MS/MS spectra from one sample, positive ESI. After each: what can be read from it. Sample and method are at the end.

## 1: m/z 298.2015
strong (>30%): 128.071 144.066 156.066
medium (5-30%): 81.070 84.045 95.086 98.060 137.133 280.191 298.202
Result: Likely formula C16H27NO4 ([M+H]+, ion C16H28NO4+). Retention time: 8.3 min.
Fragment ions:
- m/z 81.070 C6H9+
- m/z 84.045 C4H6NO+
- m/z 95.086 C7H11+
- m/z 98.060 C5H8NO+
- m/z 128.071 C6H10NO2+
- m/z 137.133 C10H17+
- m/z 144.066 C6H10NO3+
- m/z 156.066 C7H10NO3+
- m/z 280.191 C16H26NO3+ loss of H2O
- m/z 298.202 C16H28NO4+ precursor

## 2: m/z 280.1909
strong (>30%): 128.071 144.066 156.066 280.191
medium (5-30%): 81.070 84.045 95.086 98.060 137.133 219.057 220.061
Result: Likely formula C16H25NO3 ([M+H]+, ion C16H26NO3+). Retention time: 8.3 min.
Fragment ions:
- m/z 81.070 C6H9+
- m/z 84.045 C4H6NO+
- m/z 95.086 C7H11+
- m/z 98.060 C5H8NO+
- m/z 128.071 C6H10NO2+
- m/z 137.133 C10H17+
- m/z 144.066 C6H10NO3+
- m/z 156.066 C7H10NO3+
- m/z 280.191 C16H26NO3+ precursor

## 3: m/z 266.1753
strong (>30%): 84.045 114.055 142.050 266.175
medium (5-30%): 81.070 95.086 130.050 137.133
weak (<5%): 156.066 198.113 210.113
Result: The ion is C15H24NO3+. Retention time: 8.3 min.
Fragment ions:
- m/z 81.070 C6H9+
- m/z 84.045 C4H6NO+
- m/z 95.086 C7H11+
- m/z 114.055 C5H8NO2+
- m/z 137.133 C10H17+
- m/z 156.066 C7H10NO3+
- m/z 198.113 C10H16NO3+ loss of C5H8
- m/z 210.113 C11H16NO3+ loss of C4H8
- m/z 266.175 C15H24NO3+ precursor

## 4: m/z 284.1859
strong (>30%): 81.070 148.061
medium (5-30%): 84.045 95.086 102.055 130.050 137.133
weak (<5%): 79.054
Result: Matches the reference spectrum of N-geranyl-L-glutamic acid. Formula C15H26NO4, ion [M]+, structure OC(=O)CCC([NH2+]CC=C(C)CCC=C(C)C)C(=O)O. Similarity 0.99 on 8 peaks. Retention time: 8.3 min.
Fragment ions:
- m/z 79.054 C6H7+
- m/z 81.070 C6H9+
- m/z 84.045 C4H6NO+
- m/z 95.086 C7H11+
- m/z 102.055 C4H8NO2+
- m/z 137.133 C10H17+ (*CC=C(C)CCC=C(C)C)
- m/z 148.061 C5H10NO4+

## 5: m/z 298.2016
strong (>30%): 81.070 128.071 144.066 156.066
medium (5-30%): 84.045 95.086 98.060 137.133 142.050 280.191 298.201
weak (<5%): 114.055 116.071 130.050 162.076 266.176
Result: Likely formula C16H27NO4 ([M+H]+, ion C16H28NO4+). Retention time: 8.3 min.
Fragment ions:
- m/z 81.070 C6H9+
- m/z 84.045 C4H6NO+
- m/z 95.086 C7H11+
- m/z 98.060 C5H8NO+
- m/z 114.055 C5H8NO2+
- m/z 116.071 C5H10NO2+
- m/z 128.071 C6H10NO2+
- m/z 137.133 C10H17+
- m/z 144.066 C6H10NO3+
- m/z 156.066 C7H10NO3+
- m/z 280.191 C16H26NO3+ loss of H2O
- m/z 298.201 C16H28NO4+ precursor

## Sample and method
Mass spectrometer: Q Exactive
Method: Q Exactive LC-MS
Material: L-NGG
Run type: standard
Data set: 220420 PlumesBlooms EnvMetabOrbi
